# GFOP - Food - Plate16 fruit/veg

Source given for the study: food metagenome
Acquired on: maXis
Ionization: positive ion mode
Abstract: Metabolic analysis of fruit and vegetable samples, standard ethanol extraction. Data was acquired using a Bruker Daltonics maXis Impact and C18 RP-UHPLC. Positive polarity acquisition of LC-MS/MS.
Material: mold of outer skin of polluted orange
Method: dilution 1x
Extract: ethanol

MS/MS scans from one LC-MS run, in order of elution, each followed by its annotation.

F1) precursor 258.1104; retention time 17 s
86.0968 19 C5H12N+
98.9840 12 H4O4P+
104.1072 50 C5H14NO+
105.1107 3
118.0864 12
124.0390 9
124.9998 100 C2H6O4P+
143.0107 3
144.1020 71
145.1055 2
166.0630 6 C5H13NO3P+
184.0735 70 C5H15NO4P+
185.0760 3
258.1100 7 C8H21NO6P+ (precursor)
Annotation: [M+H]+ of C8H20NO6P. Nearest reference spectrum Glycero-3-phosphocholine, C(C[N+](C)(C)C)OP(=O)([O-])OCC(O)CO; the fit is partial, so an isomer is as likely. Compound class: Glycerophospholipids.

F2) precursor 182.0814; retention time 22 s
91.0545 100 C7H7+
92.0589 10
95.0488 46 C6H7O+
105.0449 19
107.0491 28 C7H7O+
118.0655 11 C8H8N+
119.0491 87 C8H7O+
120.0486 12
122.0613 17
123.0443 70 C7H7O2+
124.0494 10
136.0757 89 C8H10NO+
148.0394 26 C8H6NO2+
149.0699 22
150.0556 61 C8H8NO2+
153.0532 12
165.0678 11
180.0910 10
Annotation: The ion is C9H12NO3+. Class: Carboxylic acids and derivatives.

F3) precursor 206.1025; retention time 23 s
74.0238 26 C2H4NO2+
79.0555 10
81.0703 21 C6H9+
85.0288 9 C4H5O2+
87.0808 15 C5H11O+
96.0813 43 C6H10N+
97.0636 13
97.0838 5
100.0228 6
106.0650 11 C7H8N+
114.0918 17 C6H12NO+
124.0756 100 C7H10NO+
125.0597 20 C7H9O2+
125.0788 6
142.0865 76 C7H12NO2+
143.0890 6
160.0973 16 C7H14NO3+
170.0822 7
Annotation: C8H16NO5+; most likely C8H15NO5 as [M+H]+. No structure assigned. Class: Carboxylic acids and derivatives.
Chance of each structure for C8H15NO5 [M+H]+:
2-amino-3-hydroxyoctanedioic acid, NC(C(=O)O)C(O)CCCCC(=O)O 18%
2-amino-4-(3-hydroxypropyl)pentanedioic acid, NC(CC(CCCO)C(=O)O)C(=O)O 10%
something else 72%

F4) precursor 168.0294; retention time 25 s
66.0350 4
78.0338 7 C5H4N+
94.0288 83 C5H4NO+
95.0106 2
95.0312 4
104.0491 6
108.0439 3
112.0394 3 C5H6NO2+
120.0793 3
122.0234 59 C6H4NO2+
123.0253 2
136.0393 6
140.0341 100 C6H6NO3+
141.0386 5
154.0489 8
168.0289 4 C7H6NO4+ (precursor)
Annotation: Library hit: 2,6-Pyridinedicarboxylic acid; C7H5NO4; [M+H]+; O=C(O)c1cccc(C(=O)O)n1.

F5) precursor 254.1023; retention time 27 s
70.0658 4
111.0440 3
116.0705 22 C5H10NO2+
125.0602 2
139.0388 100 C7H7O3+
140.0417 7
149.0589 2
153.0546 25 C8H9O3+
Annotation: C12H16NO5+; most likely C12H15NO5 as [M+H]+. No structure assigned. Class: Carboxylic acids and derivatives.

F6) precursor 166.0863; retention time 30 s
77.0390 3
79.0550 3 C6H7+
91.0545 6 C7H7+
93.0700 5 C7H9+
94.0289 20
95.0495 4 C6H7O+
103.0543 67 C8H7+
104.0576 6
105.0447 10
107.0492 3
119.0727 2
120.0807 100 C8H10N+
121.0842 7
122.0236 14
140.0341 21
Annotation: Tentative: Phenylalanine (C9H11NO2, [M+H]+), NC(Cc1ccccc1)C(=O)O, or a close isomer.

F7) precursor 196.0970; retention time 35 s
80.0500 5 C5H6N+
95.0485 5 C6H7O+
105.0695 9 C8H9+
108.0445 18 C6H6NO+
115.0545 5 C9H7+
123.0441 100 C7H7O2+
124.0473 5
133.0647 11 C9H9O+
139.0388 87 C7H7O3+
150.0317 9
150.0910 5 C9H12NO+
151.0387 16 C8H7O3+
151.0753 30 C9H11O2+
153.0549 11 C8H9O3+
161.0598 8 C10H9O2+
168.1020 15 C9H14NO2+
179.0702 69 C10H11O3+
180.0734 6
Annotation: C10H14NO3+; most likely C10H13NO3 as [M+H]+. No structure assigned.
Chance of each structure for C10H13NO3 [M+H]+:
2-[(2R)-pyrrolidin-2-yl]benzene-1,3,5-triol, Oc1cc(O)c(C2CCCN2)c(O)c1 9%
2-[(1-aminocyclopropyl)methyl]benzene-1,3,5-triol, NC1(Cc2c(O)cc(O)cc2O)CC1 3%
2-pyrrolidin-3-ylbenzene-1,3,5-triol, Oc1cc(O)c(C2CCNC2)c(O)c1 3%
something else 85%

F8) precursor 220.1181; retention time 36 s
70.0298 12
85.0662 8
90.0552 25 C3H8NO2+
95.0488 16 C6H7O+
96.0808 12 C6H10N+
98.0238 35 C4H4NO2+
103.0749 6 C5H11O2+
112.0745 5
113.0586 14
116.0321 9
124.0756 100 C7H10NO+
138.0905 8
142.0861 33 C7H12NO2+
156.1014 11 C8H14NO2+
160.0941 6
184.0968 23 C9H14NO3+
202.1075 19 C9H16NO4+
220.1173 6 C9H18NO5+ (precursor)
Annotation: Formula C9H17NO5, ion [M+H]+. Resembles pantothenic acid (CC(C)(CO)C(O)C(=O)NCCC(=O)O) but not peak for peak; possibly an isomer.

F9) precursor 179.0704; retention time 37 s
91.0575 5
95.0479 10
105.0450 7
105.0695 6 C8H9+
110.0364 4
111.0423 18
115.0530 12
121.0280 4 C7H5O2+
123.0443 93 C7H7O2+
133.0651 6 C9H9O+
139.0393 100 C7H7O3+
140.0446 8
150.0322 32
151.0386 7
151.0764 10
161.0620 6
163.0401 9
179.0715 9 C10H11O3+ (precursor)
Annotation: The ion is C10H11O3+.

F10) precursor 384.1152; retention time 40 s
136.0621 13 C5H6N5+ protonated adenine
148.0616 2 C6H6N5+
162.0775 20 C7H8N5+
188.0568 11 C8H6N5O+
192.0517 15 C7H6N5O2+
206.0670 9 C8H8N5O2+
220.1183 2
234.0614 16
252.0727 100 C9H10N5O4+
253.0751 10
384.1151 3 C14H18N5O8+ (precursor)
Annotation: Neutral formula C14H17N5O8 ([M+H]+); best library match S-N6-succinyladenosine, SMILES O=C(O)CC(Nc1ncnc2c1ncn2C1OC(CO)C(O)C1O)C(=O)O. Belongs to Nucleosides, nucleotides, and analogues > Purine nucleosides.

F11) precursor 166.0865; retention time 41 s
77.0384 3
78.0476 3
91.0521 4
95.0483 3
104.0493 5 C7H6N+
105.0571 21 C7H7N+•
106.0421 3
117.0573 33 C8H7N+•
118.0616 3
121.0649 100 C8H9O+
122.0683 8
132.0449 3
133.0522 47 C8H7NO+•
134.0588 7
140.0330 3
144.0571 4
148.0756 27 C9H10NO+
149.0779 3
Annotation: C9H12NO2+; most likely C9H11NO2 as [M+H]+. No structure assigned.
Chance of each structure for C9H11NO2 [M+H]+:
2-amino-1-(4-methoxyphenyl)ethanone, COc1ccc(C(=O)CN)cc1 43%
2-amino-1-(3-methoxyphenyl)ethanone, COc1cccc(C(=O)CN)c1 6%
something else 51%

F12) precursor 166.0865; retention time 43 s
78.0489 7
91.0550 4
94.0279 4
95.0494 4 C6H7O+
103.0540 4
104.0495 10 C7H6N+
105.0558 26
106.0444 6
116.0480 4
117.0570 39 C8H7N+•
119.0187 3
121.0646 100 C8H9O+
122.0686 8
133.0524 52 C8H7NO+•
134.0589 8
144.0563 5
148.0762 30 C9H10NO+
149.0823 4
Annotation: C9H12NO2+; most likely C9H11NO2 as [M+H]+. No structure assigned.
Chance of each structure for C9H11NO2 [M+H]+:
2-amino-1-(4-methoxyphenyl)ethanone, COc1ccc(C(=O)CN)cc1 43%
2-amino-1-(3-methoxyphenyl)ethanone, COc1cccc(C(=O)CN)c1 6%
something else 51%

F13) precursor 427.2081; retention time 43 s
117.0323 2
145.0283 23 C9H5O2+
146.0319 3
177.0548 100 C10H9O3+
178.0582 12
248.1273 2
265.1545 2
Annotation: C20H31N2O8+; most likely C20H30N2O8 as [M+H]+. No structure assigned. Class: Cinnamic acids and derivatives.
Chance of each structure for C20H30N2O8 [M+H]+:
COc1cc(C=CC(=O)NCCCCNCC(=O)C(O)C(O)C(O)CO)ccc1O (in silico) 21%
something else 79%

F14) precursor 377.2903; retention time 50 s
93.0702 5 C7H9+
95.0860 4 C7H11+
97.0652 4 C6H9O+
107.0855 13 C8H11+
109.1013 12 C8H13+
135.1168 88 C10H15+
136.1205 10
153.1276 100 C10H17O+
154.1309 10
171.1386 9 C10H19O2+
Annotation: The ion is C20H41O6+.
Chance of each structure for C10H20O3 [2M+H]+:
p-Menthane-1,2,8-triol, CC(C)(O)C1CCC(C)(O)C(O)C1 17%
Mullilam diol, CC(C)C1(O)CCC(C)(O)C(O)C1 7%
4-(2-hydroxypropan-2-yl)-1-methylcyclohexane-1,3-diol, CC1(O)CCC(C(C)(C)O)C(O)C1 3%
something else 73%

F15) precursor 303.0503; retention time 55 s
115.0536 12 C9H7+
143.0479 6
161.0596 10
171.0481 43
172.0476 6
241.0498 6 C14H9O4+
257.0426 7
285.0401 100 C15H9O6+
286.0447 14
287.0470 3
303.0518 8 C15H11O7+ (precursor)
Annotation: The ion is C15H11O7+.

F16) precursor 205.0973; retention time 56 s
91.0545 7 C7H7+
115.0541 22 C9H7+
116.0589 4
117.0586 15
118.0651 100 C8H8N+
119.0679 7
130.0653 20 C9H8N+ indolylmethyl (quinolinium)
132.0807 33 C9H10N+
142.0649 24 C10H8N+
143.0724 56 C10H9N+•
144.0804 46 C10H10N+
145.0822 4
146.0600 94 C9H8NO+
147.0630 6
155.0607 6
159.0919 13 C10H11N2+ tryptophan immonium
170.0600 17 C11H8NO+
188.0704 13 C11H10NO2+
Annotation: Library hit: Tryptophan; C11H12N2O2; [M+H]+; NC(Cc1c[nH]c2ccccc12)C(=O)O.

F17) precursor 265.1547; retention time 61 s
89.0391 3 C7H5+
117.0334 27 C8H5O+
118.0366 2
134.0356 4
137.0592 3
145.0282 97 C9H5O2+
146.0319 9
149.0595 21 C9H9O2+
177.0548 100 C10H9O3+ feruloyl acylium
178.0586 9
Annotation: [M+H]+ of Feruloylputrescine (C14H20N2O3); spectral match. COc1cc(C=CC(=O)NCCCCN)ccc1O

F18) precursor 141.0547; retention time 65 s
71.0146 14
83.0141 3
97.0292 6 C5H5O2+
98.0351 3
126.0306 100 C6H6O3+•
127.0353 6
141.0541 21 C7H9O3+ (precursor)
Annotation: C7H9O3+; most likely C7H8O3 as [M+H]+. No structure assigned.
Chance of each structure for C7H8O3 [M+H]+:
Ethyl maltol, CCc1occc(=O)c1O 47%
3-Methoxy-2-methyl-4H-pyran-4-one, COc1c(C)occc1=O 14%
3-ethyl-5-hydroxypyran-4-one, CCc1cocc(O)c1=O 10%
something else 29%

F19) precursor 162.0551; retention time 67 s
79.0563 2
89.0387 17 C7H5+
93.0578 3
95.0495 6 C6H7O+
104.0500 2
105.0352 5
106.0655 10 C7H8N+
116.0492 54 C8H6N+
117.0544 4
133.0523 6 C8H7NO+•
134.0600 6 C8H8NO+
144.0439 7 C9H6NO+
162.0554 100 C9H8NO2+ (precursor)
Annotation: C9H8NO2+; most likely C9H7NO2 as [M+H]+. No structure assigned. Class: Quinolines and derivatives.
Chance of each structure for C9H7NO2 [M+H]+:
2,8-Quinolinediol, O=c1ccc2cccc(O)c2[nH]1 13%
quinoline-2,6-diol, Oc1ccc2nc(O)ccc2c1 4%
Quinoline-4,8-diol, Oc1ccnc2c(O)cccc12 4%
something else 79%

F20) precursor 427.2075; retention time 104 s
145.0284 19 C9H5O2+
146.0330 2
150.0919 2
167.1179 2
177.0547 100 C10H9O3+
178.0587 13
198.1113 3
215.1382 2
248.1269 4
265.1537 2
343.1668 14
344.1674 3
Annotation: C20H31N2O8+; most likely C20H30N2O8 as [M+H]+. No structure assigned. Class: Cinnamic acids and derivatives.
Chance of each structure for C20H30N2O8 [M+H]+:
COc1cc(C=CC(=O)NCCCCNCC(=O)C(O)C(O)C(O)CO)ccc1O (in silico) 21%
something else 79%

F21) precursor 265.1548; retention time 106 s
89.0390 3 C7H5+
117.0335 22 C8H5O+
134.0361 3
145.0283 87 C9H5O2+
146.0318 7
149.0598 21 C9H9O2+
177.0547 100 C10H9O3+ feruloyl acylium
178.0582 9
Annotation: [M+H]+ of Feruloylputrescine (C14H20N2O3); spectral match. C(CCN)CNC(=O)C=Cc1ccc(O)c(OC)c1

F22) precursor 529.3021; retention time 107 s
145.0285 3
177.0546 100 C10H9O3+
178.0583 11
248.1286 9 C14H18NO3+
265.1546 82 C14H21N2O3+
266.1575 15
Annotation: The ion is C28H41N4O6+. Class: Cinnamic acids and derivatives.

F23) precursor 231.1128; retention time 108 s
117.0616 2
118.0634 4
130.0651 17 C9H8N+ indolylmethyl (quinolinium)
131.0724 2
141.0678 2
143.0726 39 C10H9N+•
144.0789 9
146.0602 11 C9H8NO+
154.0649 13 C11H8N+
156.0800 10 C11H10N+
157.0875 12
158.0964 100 C11H12N+
159.0997 11
167.0723 6
168.0810 32 C12H10N+
169.0862 5
188.0699 4 C11H10NO2+
214.0879 2
Annotation: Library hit: Tetrahydroharman-3-carboxylic acid; C13H14N2O2; [M+H]+; CC1NC(C(=O)O)Cc2c1[nH]c1ccccc21. Compound class: Alkaloids and derivatives > Harmala alkaloids.

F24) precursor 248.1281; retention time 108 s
89.0387 2
98.9755 3
117.0323 20
118.0360 2
134.0366 4
145.0284 74 C9H5O2+
146.0330 5
149.0600 21 C9H9O2+
150.0642 3
163.0380 3
177.0547 100 C10H9O3+
178.0589 11
203.0730 2
217.0134 5
248.1299 9 C14H18NO3+ (precursor)
Annotation: The ion is C14H18NO3+. Class: Cinnamic acids and derivatives.

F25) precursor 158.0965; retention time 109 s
91.0564 3
115.0536 13 C9H7+
116.0606 8
117.0599 9
118.0591 3
128.0636 4
130.0648 7 C9H8N+
131.0709 4
142.0647 12 C10H8N+
143.0731 100 C10H9N+•
144.0761 10
156.0813 6
158.0953 17 C11H12N+ (precursor)
Annotation: The ion is C11H12N+. Possibly formed in the source.

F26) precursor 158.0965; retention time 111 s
115.0543 8 C9H7+
116.0621 4
117.0580 9
130.0657 11 C9H8N+
132.0799 3
141.0696 2
142.0653 14 C10H8N+
143.0726 100 C10H9N+•
144.0745 11
156.0798 6
158.0956 20 C11H12N+ (precursor)
Annotation: The ion is C11H12N+. Possibly formed in the source.

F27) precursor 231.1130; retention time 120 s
98.9765 5
115.0528 4
118.0656 4
129.0728 4
130.0657 19 C9H8N+
143.0746 31
144.0799 14
146.0629 6
154.0655 12 C11H8N+
155.0763 4
156.0807 7 C11H10N+
157.0886 13 C11H11N+•
158.0972 100 C11H12N+
159.0985 5
167.0724 7
168.0794 28
169.0860 7
188.0696 4 C11H10NO2+
Annotation: The ion is C13H15N2O2+. Another ion of the same compound would help confirm this.

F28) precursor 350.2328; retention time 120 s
188.1438 2 C13H18N+
194.1173 2 C11H16NO2+
232.1296 1
247.1561 2 C15H21NO2+•
258.1523 1
260.1649 2 C16H22NO2+
273.1673 1
274.1835 3
286.1796 1 C18H24NO2+
290.2168 1
302.1794 2
332.2225 11 C20H30NO3+
333.2053 1 C20H29O4+
335.2100 2 C19H29NO4+•
350.2321 100 C20H32NO4+ (precursor)
Annotation: The ion is C20H32NO4+.

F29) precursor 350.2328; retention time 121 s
98.9782 1
194.1184 2 C11H16NO2+
208.1344 1
232.1330 2 C14H18NO2+
234.1462 1
247.1573 2 C15H21NO2+•
258.1541 1
260.1608 1
273.1710 1
274.1788 3
286.1810 4 C18H24NO2+
291.2076 1
302.1737 2
332.2227 12 C20H30NO3+
333.2272 3
335.2072 2
350.2326 100 C20H32NO4+ (precursor)
Annotation: The ion is C20H32NO4+.
